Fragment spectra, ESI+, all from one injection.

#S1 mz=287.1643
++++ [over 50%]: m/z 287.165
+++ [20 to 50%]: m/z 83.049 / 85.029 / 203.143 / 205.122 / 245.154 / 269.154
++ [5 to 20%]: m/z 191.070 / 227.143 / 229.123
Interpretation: Composition C18H23O3+; not identified further. (p = 0.99). Observed at 9.2 min.
Assigned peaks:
  m/z 83.049 C5H7O+
  m/z 85.029 C4H5O2+
  m/z 191.070 C11H11O3+ (C7H12 lost)
  m/z 203.143 C14H19O+ (C4H4O2 lost)
  m/z 205.122 C13H17O2+ (C5H6O lost)
  m/z 227.143 C16H19O+ (C2H4O2 lost)
  m/z 229.123 C15H17O2+ (C3H6O lost)
  m/z 245.154 C16H21O2+ (C2H2O lost)
  m/z 269.154 C18H21O2+ (H2O lost)
  m/z 287.165 C18H23O3+ precursor

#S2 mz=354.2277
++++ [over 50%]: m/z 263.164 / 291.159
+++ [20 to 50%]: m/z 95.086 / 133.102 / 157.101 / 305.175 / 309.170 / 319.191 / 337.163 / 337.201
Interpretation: Likely formula C19H28O5 ([M+NH4]+, ion C19H32NO5+). (p = 0.95). Observed at 9.2 min.
Assigned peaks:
  m/z 95.086 C7H11+
  m/z 133.102 C10H13+
  m/z 157.101 C12H13+ (C7H19NO5 lost)
  m/z 263.164 C16H23O3+ (C3H9NO2 lost)
  m/z 291.159 C17H23O4+ (C2H9NO lost)
  m/z 305.175 C18H25O4+ (CH7NO lost)
  m/z 309.170 C17H25O5+ (C2H7N lost)
  m/z 319.191 C19H27O4+ (H2O + NH3 lost)
  m/z 337.201 C19H29O5+ (NH3 lost)

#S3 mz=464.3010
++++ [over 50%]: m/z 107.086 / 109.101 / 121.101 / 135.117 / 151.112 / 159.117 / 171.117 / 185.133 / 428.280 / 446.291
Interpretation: Composition C26H42NO6+; not identified further. (p = 1.00). Observed at 9.3 min.
Assigned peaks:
  m/z 107.086 C8H11+
  m/z 109.101 C8H13+
  m/z 121.101 C9H13+
  m/z 135.117 C10H15+
  m/z 151.112 C10H15O+
  m/z 159.117 C12H15+
  m/z 171.117 C13H15+
  m/z 185.133 C14H17+
  m/z 428.280 C26H38NO4+ (2 H2O lost)
  m/z 446.291 C26H40NO5+ (H2O lost)

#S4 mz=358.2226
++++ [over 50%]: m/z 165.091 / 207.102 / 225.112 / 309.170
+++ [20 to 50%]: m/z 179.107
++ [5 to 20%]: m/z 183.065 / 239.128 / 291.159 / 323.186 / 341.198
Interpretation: Likely formula C18H28O6 ([M+NH4]+, ion C18H32NO6+). (p = 0.99). Observed at 9.3 min.
Assigned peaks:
  m/z 165.091 C10H13O2+ (C8H19NO4 lost)
  m/z 179.107 C11H15O2+ (C7H17NO4 lost)
  m/z 183.065 C9H11O4+ (C9H21NO2 lost)
  m/z 225.112 C12H17O4+ (C6H15NO2 lost)
  m/z 239.128 C13H19O4+ (C5H13NO2 lost)
  m/z 291.159 C17H23O4+ (CH9NO2 lost)
  m/z 309.170 C17H25O5+ (CH7NO lost)
  m/z 323.186 C18H27O5+ (H2O + NH3 lost)

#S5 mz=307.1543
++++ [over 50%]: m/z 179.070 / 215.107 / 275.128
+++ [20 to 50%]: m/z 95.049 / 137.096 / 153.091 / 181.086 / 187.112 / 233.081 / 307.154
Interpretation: Likely formula C17H22O5 ([M+H]+, ion C17H23O5+). (p = 0.92). Observed at 9.3 min.
Assigned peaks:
  m/z 95.049 C6H7O+
  m/z 137.096 C9H13O+ (C8H10O4 lost)
  m/z 153.091 C9H13O2+ (C8H10O3 lost)
  m/z 179.070 C10H11O3+ (C7H12O2 lost)
  m/z 181.086 C10H13O3+ (C7H10O2 lost)
  m/z 187.112 C13H15O+ (C4H8O4 lost)
  m/z 215.107 C14H15O2+ (C3H8O3 lost)
  m/z 233.081 C13H13O4+ (C4H10O lost)
  m/z 275.128 C16H19O4+ (CH4O lost)
  m/z 307.154 C17H23O5+ precursor

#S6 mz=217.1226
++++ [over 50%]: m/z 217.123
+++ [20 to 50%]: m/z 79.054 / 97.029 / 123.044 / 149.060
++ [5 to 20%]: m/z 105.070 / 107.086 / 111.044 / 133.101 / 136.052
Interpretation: Composition C14H17O2+; not identified further. (p = 1.00). Observed at 9.3 min.
Assigned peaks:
  m/z 79.054 C6H7+ (C8H10O2 lost)
  m/z 97.029 C5H5O2+ (C9H12 lost)
  m/z 105.070 C8H9+ (C6H8O2 lost)
  m/z 107.086 C8H11+ (C6H6O2 lost)
  m/z 111.044 C6H7O2+ (C8H10 lost)
  m/z 123.044 C7H7O2+ (C7H10 lost)
  m/z 133.101 C10H13+ (C4H4O2 lost)
  m/z 136.052 C8H8O2+•
  m/z 149.060 C9H9O2+ (C5H8 lost)
  m/z 217.123 C14H17O2+ precursor

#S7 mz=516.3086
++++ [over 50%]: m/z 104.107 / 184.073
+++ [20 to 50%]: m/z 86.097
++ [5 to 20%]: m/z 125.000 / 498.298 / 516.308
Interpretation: LPC 18:4, C26H46NO7P, [M+H]+; lysophosphatidylcholine by its class-specific fragments. Observed at 9.3 min.
Assigned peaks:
  m/z 86.097 C5H12N+
  m/z 104.107 C5H14NO+
  m/z 125.000 C2H6O4P+
  m/z 184.073 C5H15NO4P+
  m/z 498.298 C26H45NO6P+ (H2O lost)
  m/z 516.308 C26H47NO7P+ precursor

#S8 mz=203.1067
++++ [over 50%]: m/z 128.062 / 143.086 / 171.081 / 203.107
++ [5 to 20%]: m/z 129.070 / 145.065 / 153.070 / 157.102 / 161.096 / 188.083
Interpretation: Composition C13H15O2+; not identified further. (p = 1.00). Observed at 9.4 min.
Assigned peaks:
  m/z 128.062 C10H8+•
  m/z 129.070 C10H9+ (C3H6O2 lost)
  m/z 143.086 C11H11+ (C2H4O2 lost)
  m/z 145.065 C10H9O+ (C3H6O lost)
  m/z 153.070 C12H9+ (CH6O2 lost)
  m/z 157.102 C12H13+ (CH2O2 lost)
  m/z 161.096 C11H13O+ (C2H2O lost)
  m/z 171.081 C12H11O+ (CH4O lost)
  m/z 188.083 C12H12O2+•
  m/z 203.107 C13H15O2+ precursor

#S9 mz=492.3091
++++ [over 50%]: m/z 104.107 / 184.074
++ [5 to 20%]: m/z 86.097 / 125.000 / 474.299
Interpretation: Level 3: LPC 16:2 | C24H46NO7P | [M+H]+. Double-bond position and branching are not determined. Observed at 9.4 min.
Assigned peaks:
  m/z 86.097 C5H12N+
  m/z 104.107 C5H14NO+
  m/z 125.000 C2H6O4P+
  m/z 184.074 C5H15NO4P+
  m/z 474.299 C24H45NO6P+ (H2O lost)

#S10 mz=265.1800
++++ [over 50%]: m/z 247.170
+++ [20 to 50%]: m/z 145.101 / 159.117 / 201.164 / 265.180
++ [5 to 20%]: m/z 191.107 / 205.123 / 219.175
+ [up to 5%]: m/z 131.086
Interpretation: Composition C16H25O3+; not identified further. (p = 1.00). Observed at 9.4 min.
Assigned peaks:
  m/z 131.086 C10H11+ (C6H14O3 lost)
  m/z 145.101 C11H13+ (C5H12O3 lost)
  m/z 159.117 C12H15+ (C4H10O3 lost)
  m/z 191.107 C12H15O2+ (C4H10O lost)
  m/z 201.164 C15H21+ (CH2O2 + H2O lost)
  m/z 205.123 C13H17O2+ (C3H8O lost)
  m/z 219.175 C15H23O+ (CH2O2 lost)
  m/z 247.170 C16H23O2+ (H2O lost)
  m/z 265.180 C16H25O3+ precursor

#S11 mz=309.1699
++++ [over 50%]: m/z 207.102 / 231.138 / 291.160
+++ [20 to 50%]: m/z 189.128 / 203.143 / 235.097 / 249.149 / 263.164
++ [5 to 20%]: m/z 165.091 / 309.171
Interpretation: Composition C17H25O5+; not identified further. (p = 1.00). Observed at 9.4 min.
Assigned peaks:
  m/z 165.091 C10H13O2+ (C7H12O3 lost)
  m/z 189.128 C13H17O+ (C4H8O4 lost)
  m/z 203.143 C14H19O+ (C3H6O4 lost)
  m/z 207.102 C12H15O3+ (C5H10O2 lost)
  m/z 231.138 C15H19O2+ (C2H6O3 lost)
  m/z 235.097 C13H15O4+ (C4H10O lost)
  m/z 249.149 C15H21O3+ (C2H4O2 lost)
  m/z 263.164 C16H23O3+ (CH2O2 lost)
  m/z 291.160 C17H23O4+ (H2O lost)
  m/z 309.171 C17H25O5+ precursor

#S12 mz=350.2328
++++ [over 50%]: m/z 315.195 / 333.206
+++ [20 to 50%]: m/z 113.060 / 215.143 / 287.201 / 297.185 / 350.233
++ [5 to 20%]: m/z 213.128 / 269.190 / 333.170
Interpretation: Likely formula C20H28O4 ([M+NH4]+, ion C20H32NO4+). (p = 0.97). Observed at 9.4 min.
Assigned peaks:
  m/z 113.060 C6H9O2+
  m/z 215.143 C15H19O+ (C5H13NO3 lost)
  m/z 269.190 C19H25O+ (CH7NO3 lost)
  m/z 287.201 C19H27O2+ (CH5NO2 lost)
  m/z 297.185 C20H25O2+ (2 H2O + NH3 lost)
  m/z 315.195 C20H27O3+ (H2O + NH3 lost)
  m/z 333.206 C20H29O4+ (NH3 lost)
  m/z 350.233 C20H32NO4+ precursor

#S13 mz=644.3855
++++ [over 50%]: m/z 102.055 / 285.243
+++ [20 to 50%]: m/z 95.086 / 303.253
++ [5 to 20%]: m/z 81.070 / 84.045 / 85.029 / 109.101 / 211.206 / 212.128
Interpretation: Composition C29H58NO14+; not identified further. Class: Glycerolipids. (p = 0.99). Observed at 9.4 min.
Assigned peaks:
  m/z 81.070 C6H9+
  m/z 85.029 C4H5O2+
  m/z 95.086 C7H11+
  m/z 109.101 C8H13+
  m/z 211.206 C14H27O+
  m/z 212.128 C11H18NO3+
  m/z 285.243 C17H33O3+
  m/z 303.253 C17H35O4+

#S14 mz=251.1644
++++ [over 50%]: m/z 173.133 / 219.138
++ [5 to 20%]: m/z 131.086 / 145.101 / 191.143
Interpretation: Composition C15H23O3+; not identified further. (p = 1.00). Observed at 9.5 min.
Assigned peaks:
  m/z 131.086 C10H11+ (C5H12O3 lost)
  m/z 145.101 C11H13+ (C4H10O3 lost)
  m/z 173.133 C13H17+ (C2H6O3 lost)
  m/z 191.143 C13H19O+ (C2H4O2 lost)
  m/z 219.138 C14H19O2+ (CH4O lost)

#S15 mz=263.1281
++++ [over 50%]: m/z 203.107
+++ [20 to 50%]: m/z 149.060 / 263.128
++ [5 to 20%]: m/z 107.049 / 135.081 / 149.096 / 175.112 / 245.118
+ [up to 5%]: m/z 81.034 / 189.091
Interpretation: Composition C15H19O4+; not identified further. (p = 1.00). Observed at 9.5 min.
Assigned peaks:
  m/z 81.034 C5H5O+ (C10H14O3 lost)
  m/z 107.049 C7H7O+ (C8H12O3 lost)
  m/z 135.081 C9H11O+ (C6H8O3 lost)
  m/z 149.060 C9H9O2+ (C6H10O2 lost)
  m/z 149.096 C10H13O+ (C5H6O3 lost)
  m/z 175.112 C12H15O+ (C3H4O3 lost)
  m/z 189.091 C12H13O2+ (C3H6O2 lost)
  m/z 203.107 C13H15O2+ (C2H4O2 lost)
  m/z 245.118 C15H17O3+ (H2O lost)
  m/z 263.128 C15H19O4+ precursor

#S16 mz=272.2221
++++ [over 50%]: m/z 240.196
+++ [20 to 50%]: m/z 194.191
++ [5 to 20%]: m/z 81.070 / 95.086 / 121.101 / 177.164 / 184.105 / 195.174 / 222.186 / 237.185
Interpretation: Composition C15H30NO3+; not identified further. (p = 1.00). Observed at 9.5 min.
Assigned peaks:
  m/z 81.070 C6H9+ (C9H21NO3 lost)
  m/z 95.086 C7H11+ (C8H19NO3 lost)
  m/z 121.101 C9H13+ (C6H17NO3 lost)
  m/z 177.164 C13H21+ (C2H9NO3 lost)
  m/z 194.191 C13H24N+ (C2H6O3 lost)
  m/z 195.174 C13H23O+ (C2H7NO2 lost)
  m/z 222.186 C14H24NO+ (CH6O2 lost)
  m/z 237.185 C15H25O2+ (H2O + NH3 lost)
  m/z 240.196 C14H26NO2+ (CH4O lost)

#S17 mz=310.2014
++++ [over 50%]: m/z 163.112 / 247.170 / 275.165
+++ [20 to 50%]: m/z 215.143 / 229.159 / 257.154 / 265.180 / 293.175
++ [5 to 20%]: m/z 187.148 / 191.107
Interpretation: Likely formula C17H24O4 ([M+NH4]+, ion C17H28NO4+). (p = 0.98). Observed at 9.5 min.
Ranked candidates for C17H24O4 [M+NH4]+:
  C=CCC1C(=O)OC2OC3(C)CCC4C(C)CCC1C24O3 (10%)
  other (90%)
Assigned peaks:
  m/z 163.112 C11H15O+ (C6H13NO3 lost)
  m/z 187.148 C14H19+ (C3H9NO4 lost)
  m/z 191.107 C12H15O2+ (C5H13NO2 lost)
  m/z 215.143 C15H19O+ (C2H9NO3 lost)
  m/z 229.159 C16H21O+ (CH7NO3 lost)
  m/z 247.170 C16H23O2+ (CH5NO2 lost)
  m/z 257.154 C17H21O2+ (2 H2O + NH3 lost)
  m/z 265.180 C16H25O3+ (CH3NO lost)
  m/z 275.165 C17H23O3+ (H2O + NH3 lost)
  m/z 293.175 C17H25O4+ (NH3 lost)

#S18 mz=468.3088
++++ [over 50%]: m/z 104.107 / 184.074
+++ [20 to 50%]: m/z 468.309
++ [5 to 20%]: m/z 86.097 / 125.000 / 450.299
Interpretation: lysophosphatidylcholine; LPC 14:0; C22H46NO7P; [M+H]+. Observed at 9.5 min.
Assigned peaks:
  m/z 86.097 C5H12N+
  m/z 104.107 C5H14NO+
  m/z 125.000 C2H6O4P+
  m/z 184.074 C5H15NO4P+
  m/z 450.299 C22H45NO6P+ (H2O lost)
  m/z 468.309 C22H47NO7P+ precursor

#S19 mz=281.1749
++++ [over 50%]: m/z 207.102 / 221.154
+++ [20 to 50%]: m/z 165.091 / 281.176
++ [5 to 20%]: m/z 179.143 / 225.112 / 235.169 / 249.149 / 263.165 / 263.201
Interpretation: Likely formula C16H24O4 ([M+H]+, ion C16H25O4+). (p = 0.84). Observed at 9.5 min.
Assigned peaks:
  m/z 165.091 C10H13O2+ (C6H12O2 lost)
  m/z 179.143 C12H19O+ (C4H6O3 lost)
  m/z 207.102 C12H15O3+ (C4H10O lost)
  m/z 221.154 C14H21O2+ (C2H4O2 lost)
  m/z 225.112 C12H17O4+ (C4H8 lost)
  m/z 235.169 C15H23O2+ (CH2O2 lost)
  m/z 249.149 C15H21O3+ (CH4O lost)
  m/z 263.165 C16H23O3+ (H2O lost)
  m/z 281.176 C16H25O4+ precursor

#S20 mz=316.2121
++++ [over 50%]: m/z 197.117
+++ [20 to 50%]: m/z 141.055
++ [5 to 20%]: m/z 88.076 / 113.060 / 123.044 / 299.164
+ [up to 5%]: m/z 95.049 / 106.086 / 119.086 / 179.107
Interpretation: Likely formula C16H26O5 ([M+NH4]+, ion C16H30NO5+). (p = 0.92). Observed at 9.6 min.
Assigned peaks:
  m/z 95.049 C6H7O+
  m/z 113.060 C6H9O2+
  m/z 119.086 C9H11+ (C7H19NO5 lost)
  m/z 123.044 C7H7O2+ (C9H23NO3 lost)
  m/z 141.055 C7H9O3+ (C9H21NO2 lost)
  m/z 197.117 C11H17O3+ (C5H13NO2 lost)

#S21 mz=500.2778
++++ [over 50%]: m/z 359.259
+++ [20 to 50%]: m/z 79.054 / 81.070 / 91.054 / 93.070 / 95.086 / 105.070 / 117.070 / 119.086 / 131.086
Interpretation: lysophosphatidylethanolamine; LPE 20:5; C25H42NO7P; [M+H]+. Observed at 9.6 min.
Assigned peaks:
  m/z 79.054 C6H7+
  m/z 81.070 C6H9+
  m/z 91.054 C7H7+
  m/z 93.070 C7H9+
  m/z 95.086 C7H11+
  m/z 105.070 C8H9+
  m/z 117.070 C9H9+
  m/z 119.086 C9H11+
  m/z 131.086 C10H11+
  m/z 359.259 C23H35O3+ (C2H8NO4P lost)

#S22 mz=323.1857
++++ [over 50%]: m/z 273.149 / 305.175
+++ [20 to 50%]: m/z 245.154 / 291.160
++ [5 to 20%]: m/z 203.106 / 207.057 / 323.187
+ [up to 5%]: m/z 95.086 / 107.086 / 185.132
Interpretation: Composition C18H27O5+; not identified further. (p = 1.00). Observed at 9.6 min.
Assigned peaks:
  m/z 95.086 C7H11+
  m/z 107.086 C8H11+
  m/z 185.132 C14H17+ (C4H10O5 lost)
  m/z 203.106 C13H15O2+ (C5H12O3 lost)
  m/z 245.154 C16H21O2+ (C2H6O3 lost)
  m/z 273.149 C17H21O3+ (CH6O2 lost)
  m/z 291.160 C17H23O4+ (CH4O lost)
  m/z 305.175 C18H25O4+ (H2O lost)
  m/z 323.187 C18H27O5+ precursor

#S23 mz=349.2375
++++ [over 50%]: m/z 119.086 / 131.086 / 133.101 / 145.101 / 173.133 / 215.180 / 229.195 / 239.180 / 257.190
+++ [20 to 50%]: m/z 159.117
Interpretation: Composition C21H33O4+; not identified further. (p = 1.00). Observed at 9.6 min.
Assigned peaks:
  m/z 119.086 C9H11+
  m/z 131.086 C10H11+
  m/z 133.101 C10H13+
  m/z 145.101 C11H13+
  m/z 159.117 C12H15+ (C9H18O4 lost)
  m/z 173.133 C13H17+ (C8H16O4 lost)
  m/z 215.180 C16H23+ (C5H10O4 lost)
  m/z 229.195 C17H25+ (C4H8O4 lost)
  m/z 239.180 C18H23+ (C3H10O4 lost)
  m/z 257.190 C18H25O+ (C3H8O3 lost)

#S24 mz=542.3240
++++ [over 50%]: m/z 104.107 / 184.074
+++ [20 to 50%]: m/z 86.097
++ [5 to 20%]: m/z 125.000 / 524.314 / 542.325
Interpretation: Lipid: LPC 20:5 (C28H48NO7P, [M+H]+). Double-bond position and branching are not determined. Observed at 9.6 min.
Assigned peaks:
  m/z 86.097 C5H12N+
  m/z 104.107 C5H14NO+
  m/z 125.000 C2H6O4P+
  m/z 184.074 C5H15NO4P+
  m/z 524.314 C28H47NO6P+ (H2O lost)
  m/z 542.325 C28H49NO7P+ precursor

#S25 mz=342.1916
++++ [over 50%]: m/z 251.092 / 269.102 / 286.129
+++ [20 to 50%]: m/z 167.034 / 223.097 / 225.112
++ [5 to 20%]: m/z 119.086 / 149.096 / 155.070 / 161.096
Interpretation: Composition C17H28NO6+; not identified further. (p = 0.97). Observed at 9.6 min.
Assigned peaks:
  m/z 119.086 C9H11+
  m/z 149.096 C10H13O+ (C7H15NO5 lost)
  m/z 155.070 C8H11O3+ (C9H17NO3 lost)
  m/z 161.096 C11H13O+ (C6H15NO5 lost)
  m/z 167.034 C8H7O4+ (C9H21NO2 lost)
  m/z 223.097 C12H15O4+ (C5H13NO2 lost)
  m/z 225.112 C12H17O4+ (C5H11NO2 lost)
  m/z 269.102 C13H17O6+ (C4H11N lost)
  m/z 286.129 C13H20NO6+ (C4H8 lost)

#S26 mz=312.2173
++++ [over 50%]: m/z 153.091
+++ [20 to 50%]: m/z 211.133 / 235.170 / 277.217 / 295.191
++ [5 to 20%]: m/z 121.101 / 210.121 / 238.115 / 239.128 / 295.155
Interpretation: Composition C17H30NO4+; not identified further. Possibly formed in the source. (p = 1.00). Observed at 9.7 min.
Assigned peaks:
  m/z 121.101 C9H13+ (C8H17NO4 lost)
  m/z 153.091 C9H13O2+ (C8H17NO2 lost)
  m/z 211.133 C12H19O3+ (C5H11NO lost)
  m/z 235.170 C15H23O2+ (C2H7NO2 lost)
  m/z 239.128 C13H19O4+ (C4H11N lost)
  m/z 295.191 C17H27O4+ (NH3 lost)

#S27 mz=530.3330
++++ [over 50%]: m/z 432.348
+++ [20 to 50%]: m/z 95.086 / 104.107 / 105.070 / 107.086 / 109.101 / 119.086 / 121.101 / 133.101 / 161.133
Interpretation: The ion is best explained as C27H48NO9+. Observed at 9.7 min.
Assigned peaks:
  m/z 95.086 C7H11+
  m/z 105.070 C8H9+
  m/z 107.086 C8H11+
  m/z 109.101 C8H13+
  m/z 119.086 C9H11+
  m/z 121.101 C9H13+
  m/z 133.101 C10H13+
  m/z 161.133 C12H17+

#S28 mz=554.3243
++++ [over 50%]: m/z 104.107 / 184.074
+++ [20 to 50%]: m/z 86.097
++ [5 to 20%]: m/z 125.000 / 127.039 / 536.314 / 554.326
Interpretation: [M+H]+ of LPC 21:6, C29H48NO7P (rule-based lipid annotation). Observed at 9.7 min.
Assigned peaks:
  m/z 86.097 C5H12N+
  m/z 104.107 C5H14NO+
  m/z 125.000 C2H6O4P+
  m/z 127.039 C6H7O3+
  m/z 184.074 C5H15NO4P+
  m/z 536.314 C29H47NO6P+ (H2O lost)
  m/z 554.326 C29H49NO7P+ precursor

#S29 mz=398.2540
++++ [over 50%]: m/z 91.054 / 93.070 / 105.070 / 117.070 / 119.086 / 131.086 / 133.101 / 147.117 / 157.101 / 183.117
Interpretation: Composition C21H36NO6+; not identified further. (p = 0.98). Observed at 9.7 min.
Assigned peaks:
  m/z 91.054 C7H7+
  m/z 93.070 C7H9+
  m/z 105.070 C8H9+
  m/z 117.070 C9H9+
  m/z 119.086 C9H11+
  m/z 131.086 C10H11+
  m/z 133.101 C10H13+
  m/z 147.117 C11H15+
  m/z 157.101 C12H13+
  m/z 183.117 C14H15+

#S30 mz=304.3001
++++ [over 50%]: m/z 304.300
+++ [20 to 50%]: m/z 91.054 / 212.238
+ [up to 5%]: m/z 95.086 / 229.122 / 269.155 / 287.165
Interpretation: [M]+ of C21H38N: Benzododecinium, CCCCCCCCCCCC[N+](C)(C)Cc1ccccc1, or an isomer much like it. Class: Benzene and substituted derivatives. (p = 0.92). Observed at 9.7 min.
Ranked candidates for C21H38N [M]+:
  Benzododecinium, CCCCCCCCCCCC[N+](C)(C)Cc1ccccc1 (92%)
  other (8%)
Assigned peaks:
  m/z 91.054 C7H7+
  m/z 95.086 C7H11+
  m/z 212.238 C14H30N+ (C7H8 lost)
  m/z 304.300 C21H38N+ precursor

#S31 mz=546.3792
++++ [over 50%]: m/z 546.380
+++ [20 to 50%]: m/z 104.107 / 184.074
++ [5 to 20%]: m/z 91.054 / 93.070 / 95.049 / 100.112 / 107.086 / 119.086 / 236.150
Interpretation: Lipid: LDGTS 22:6 (C32H51NO6, [M+H]+). Observed at 9.7 min.
Assigned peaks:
  m/z 91.054 C7H7+
  m/z 93.070 C7H9+
  m/z 95.049 C6H7O+
  m/z 100.112 C6H14N+
  m/z 107.086 C8H11+
  m/z 119.086 C9H11+
  m/z 236.150 C10H22NO5+
  m/z 546.380 C32H52NO6+ precursor

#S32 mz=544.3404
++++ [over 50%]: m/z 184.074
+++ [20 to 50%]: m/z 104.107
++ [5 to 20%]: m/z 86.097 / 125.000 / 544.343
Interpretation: LPC 20:4, C28H50NO7P, [M+H]+; lysophosphatidylcholine by its class-specific fragments. Observed at 9.8 min.
Assigned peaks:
  m/z 86.097 C5H12N+
  m/z 104.107 C5H14NO+
  m/z 125.000 C2H6O4P+
  m/z 184.074 C5H15NO4P+
  m/z 544.343 C28H51NO7P+ precursor

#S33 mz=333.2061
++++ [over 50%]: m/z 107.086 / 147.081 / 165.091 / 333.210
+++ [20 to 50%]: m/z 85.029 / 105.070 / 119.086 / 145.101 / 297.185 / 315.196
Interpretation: No annotation. Observed at 9.8 min.

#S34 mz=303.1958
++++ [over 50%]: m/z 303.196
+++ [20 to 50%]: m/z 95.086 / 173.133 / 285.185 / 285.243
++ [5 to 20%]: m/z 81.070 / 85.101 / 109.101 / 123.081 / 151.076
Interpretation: Composition C19H27O3+; not identified further. (p = 1.00). Observed at 9.8 min.
Assigned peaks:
  m/z 81.070 C6H9+
  m/z 85.101 C6H13+
  m/z 95.086 C7H11+
  m/z 109.101 C8H13+ (C11H14O3 lost)
  m/z 123.081 C8H11O+ (C11H16O2 lost)
  m/z 151.076 C9H11O2+ (C10H16O lost)
  m/z 173.133 C13H17+ (C6H10O3 lost)
  m/z 285.185 C19H25O2+ (H2O lost)
  m/z 303.196 C19H27O3+ precursor

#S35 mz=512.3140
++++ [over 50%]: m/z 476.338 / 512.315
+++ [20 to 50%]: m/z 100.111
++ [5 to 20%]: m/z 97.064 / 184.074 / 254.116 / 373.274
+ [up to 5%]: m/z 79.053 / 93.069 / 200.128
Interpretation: Not annotated. Observed at 9.8 min.

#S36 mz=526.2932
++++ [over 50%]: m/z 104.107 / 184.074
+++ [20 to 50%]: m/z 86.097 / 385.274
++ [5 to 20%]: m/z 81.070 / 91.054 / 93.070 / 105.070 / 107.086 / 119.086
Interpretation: Composition C27H45NO7P+; not identified further. Class: Glycerophospholipids. (p = 0.99). Observed at 9.8 min.
Assigned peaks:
  m/z 81.070 C6H9+
  m/z 86.097 C5H12N+
  m/z 91.054 C7H7+
  m/z 93.070 C7H9+
  m/z 104.107 C5H14NO+
  m/z 105.070 C8H9+
  m/z 107.086 C8H11+
  m/z 119.086 C9H11+
  m/z 184.074 C5H15NO4P+
  m/z 385.274 C25H37O3+ (C2H8NO4P lost)

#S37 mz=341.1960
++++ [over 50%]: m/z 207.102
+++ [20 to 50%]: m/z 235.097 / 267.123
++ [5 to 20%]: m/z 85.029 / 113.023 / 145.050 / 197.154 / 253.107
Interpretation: Likely formula C18H28O6 ([M+H]+, ion C18H29O6+). (p = 0.90). Observed at 9.8 min.
Assigned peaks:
  m/z 85.029 C4H5O2+
  m/z 113.023 C5H5O3+
  m/z 145.050 C6H9O4+ (C12H20O2 lost)
  m/z 197.154 C12H21O2+ (C6H8O4 lost)
  m/z 207.102 C12H15O3+ (C6H14O3 lost)
  m/z 253.107 C13H17O5+ (C5H12O lost)
  m/z 267.123 C14H19O5+ (C4H10O lost)

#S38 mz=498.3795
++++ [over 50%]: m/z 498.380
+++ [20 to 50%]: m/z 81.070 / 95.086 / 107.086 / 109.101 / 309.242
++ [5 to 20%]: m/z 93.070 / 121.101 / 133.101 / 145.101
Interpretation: Precursor ion composition C28H52NO6+; no structure assigned. Observed at 9.8 min.
Assigned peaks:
  m/z 81.070 C6H9+
  m/z 93.070 C7H9+
  m/z 95.086 C7H11+
  m/z 107.086 C8H11+
  m/z 109.101 C8H13+
  m/z 121.101 C9H13+
  m/z 133.101 C10H13+
  m/z 145.101 C11H13+
  m/z 309.242 C19H33O3+ (C9H19NO3 lost)
  m/z 498.380 C28H52NO6+ precursor

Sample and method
Source given for the study: Ocean Environmental Samples
MS platform: Q Exactive
Method: Q Exactive
Setting: ocean, CCE P2107 cruise
Study: 220420 CCEP2107JA EnvMetabOrbi
MassIVE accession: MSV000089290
